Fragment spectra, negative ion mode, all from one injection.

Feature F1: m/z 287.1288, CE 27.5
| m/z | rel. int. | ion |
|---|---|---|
| 287.1288 | 100 | precursor |
| 121.0295 | 69 | C7H5O2- |
| 272.1052 | 55 | C16H16O4-• |
| 136.0530 | 17 | C8H8O2-• |
| 196.0894 | 7 | C14H12O-• |
| 93.0345 | 5 | C6H5O- |
| 135.0452 | 4 | C8H7O2- |
| 273.1091 | 3 |  |
| 257.0819 | 2 |  |
| 211.0766 | 2 |  |
| 240.0792 | 2 |  |
| 241.0864 | 2 |  |
| 122.0321 | 2 |  |
| 55.0187 | 1 |  |
| 213.0918 | 1 |  |
| 185.0604 | 1 |  |
| 107.0503 | 1 |  |
| 151.0400 | 1 |  |
What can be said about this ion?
Ion formula C17H19O4-; adduct and structure open.

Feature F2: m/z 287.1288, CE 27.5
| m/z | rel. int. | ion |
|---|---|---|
| 121.0295 | 100 | C7H5O2- |
| 272.1052 | 75 | C16H16O4-• |
| 287.1285 | 20 | precursor |
| 136.0529 | 8 |  |
| 227.1076 | 7 | C15H15O2- (C2H4O2 lost) |
| 93.0345 | 6 | C6H5O- |
| 224.0477 | 6 |  |
| 273.1087 | 4 |  |
| 55.0187 | 4 | C3H3O- |
| 135.0452 | 4 |  |
| 272.0148 | 3 |  |
| 178.0633 | 2 |  |
| 150.0684 | 2 |  |
| 213.0918 | 2 |  |
| 257.0816 | 2 |  |
| 122.0330 | 2 |  |
| 137.0612 | 1 |  |
Annotation?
Ion formula C17H19O4-; adduct and structure open.

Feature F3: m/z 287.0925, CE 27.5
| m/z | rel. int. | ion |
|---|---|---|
| 287.0925 | 100 | precursor |
| 243.1024 | 73 | C15H15O3- (CO2 lost) |
| 108.0217 | 40 | C6H4O2-• |
| 136.0168 | 30 | C7H4O3-• |
| 211.0760 | 28 | C14H11O2- (C2H4O3 lost) |
| 109.0296 | 28 | C6H5O2- |
| 272.0687 | 17 | C15H12O5-• |
| 81.0344 | 12 | C5H5O- |
| 259.0968 | 12 | C15H15O4- (CO lost) |
| 83.0504 | 11 | C5H7O- |
| 106.0425 | 8 | C7H6O-• |
| 59.0137 | 8 | C2H3O2- |
| 257.0458 | 8 | C14H9O5- (C2H6 lost) |
| 229.0501 | 7 | C13H9O4- (C3H6O lost) |
| 173.0969 | 6 | C12H13O- |
| 121.0295 | 6 | C7H5O2- |
| 167.0503 | 5 | C12H7O- |
| 244.1056 | 5 |  |
Best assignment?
Likely formula C16H16O5 ([M-H]-, ion C16H15O5-).

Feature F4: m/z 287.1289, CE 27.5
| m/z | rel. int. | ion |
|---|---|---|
| 287.1288 | 100 | precursor |
| 136.0530 | 20 | C8H8O2-• |
| 121.0295 | 12 | C7H5O2- |
| 272.1053 | 11 | C16H16O4-• |
| 196.0892 | 8 | C14H12O-• |
| 135.0455 | 6 | C8H7O2- |
| 240.0795 | 3 | C15H12O3-• |
| 257.0823 | 3 | C15H13O4- (C2H6 lost) |
| 241.0867 | 1 | C15H13O3- (C2H6O lost) |
| 151.0762 | 1 | C9H11O2- |
| 122.0374 | 1 |  |
| 255.1024 | 1 | C16H15O3- (CH4O lost) |
| 213.0927 | 1 | C14H13O2- (C3H6O2 lost) |
| 226.0640 | 1 |  |
| 239.0710 | 1 | C15H11O3- (C2H8O lost) |
| 273.1102 | 1 |  |
| 93.0346 | 1 |  |
| 95.0501 | 1 |  |
Identity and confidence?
Ion formula C17H19O4-; adduct and structure open.

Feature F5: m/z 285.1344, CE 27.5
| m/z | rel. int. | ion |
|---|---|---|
| 59.0138 | 100 | C2H3O2- |
| 181.1234 | 85 | C11H17O2- |
| 225.1127 | 14 | C12H17O4- (C2H4O2 lost) |
| 285.1341 | 4 | precursor |
| 202.9873 | 4 |  |
| 182.1272 | 2 |  |
| 243.1229 | 2 |  |
| 174.9920 | 2 |  |
| 60.0859 | 2 |  |
| 153.9491 | 1 |  |
| 247.7283 | 1 |  |
| 107.0835 | 1 |  |
Which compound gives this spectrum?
Ion formula C14H21O6-; adduct and structure open.

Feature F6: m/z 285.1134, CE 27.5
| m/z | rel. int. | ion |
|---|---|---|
| 285.1133 | 100 | precursor |
| 134.0374 | 62 | C8H6O2-• |
| 166.0269 | 13 | C8H6O4-• |
| 202.9871 | 5 |  |
| 59.0137 | 4 | C2H3O2- |
| 174.9923 | 2 |  |
| 135.0408 | 1 |  |
| 255.0674 | 1 |  |
| 217.0033 | 1 |  |
| 160.9765 | 1 |  |
| 169.0664 | 1 |  |
| 69.9796 | 1 |  |
Identity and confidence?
Ion formula C17H17O4-; adduct and structure open.

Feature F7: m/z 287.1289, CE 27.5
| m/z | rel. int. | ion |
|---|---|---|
| 121.0296 | 100 | C7H5O2- |
| 272.1053 | 77 | C16H16O4-• |
| 287.1286 | 52 | precursor |
| 150.0687 | 11 | C9H10O2-• |
| 165.0556 | 9 | C9H9O3- |
| 93.0346 | 5 | C6H5O- |
| 163.0765 | 5 | C10H11O2- |
| 273.1095 | 4 |  |
| 151.0765 | 4 |  |
| 122.0324 | 3 |  |
| 137.0609 | 3 |  |
| 149.0609 | 2 |  |
| 166.0637 | 2 |  |
| 271.0967 | 2 |  |
| 257.0811 | 2 |  |
| 244.1100 | 2 |  |
| 59.0137 | 2 |  |
| 188.0845 | 2 |  |
Identity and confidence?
Ion formula C17H19O4-; adduct and structure open.

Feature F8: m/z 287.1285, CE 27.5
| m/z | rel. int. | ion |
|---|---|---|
| 287.1288 | 100 | precursor |
| 136.0530 | 28 | C8H8O2-• |
| 272.1053 | 19 | C16H16O4-• |
| 121.0296 | 17 | C7H5O2- |
| 135.0452 | 7 | C8H7O2- |
| 196.0893 | 6 | C14H12O-• |
| 183.1390 | 5 |  |
| 59.0137 | 5 | C2H3O2- |
| 241.0869 | 2 | C15H13O3- (C2H6O lost) |
| 257.0818 | 2 | C15H13O4- (C2H6 lost) |
| 240.0786 | 2 |  |
| 151.0764 | 1 | C9H11O2- |
| 211.0763 | 1 | C14H11O2- (C3H8O2 lost) |
| 151.0400 | 1 | C8H7O3- |
| 226.0638 | 1 |  |
| 243.0656 | 1 |  |
| 273.1103 | 1 |  |
| 55.0186 | 1 |  |
Identity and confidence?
Ion formula C17H19O4-; adduct and structure open. Class: Stilbenes.

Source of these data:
Source given for the study: Stemona japonica
Instrument: Q Exactive
Dataset: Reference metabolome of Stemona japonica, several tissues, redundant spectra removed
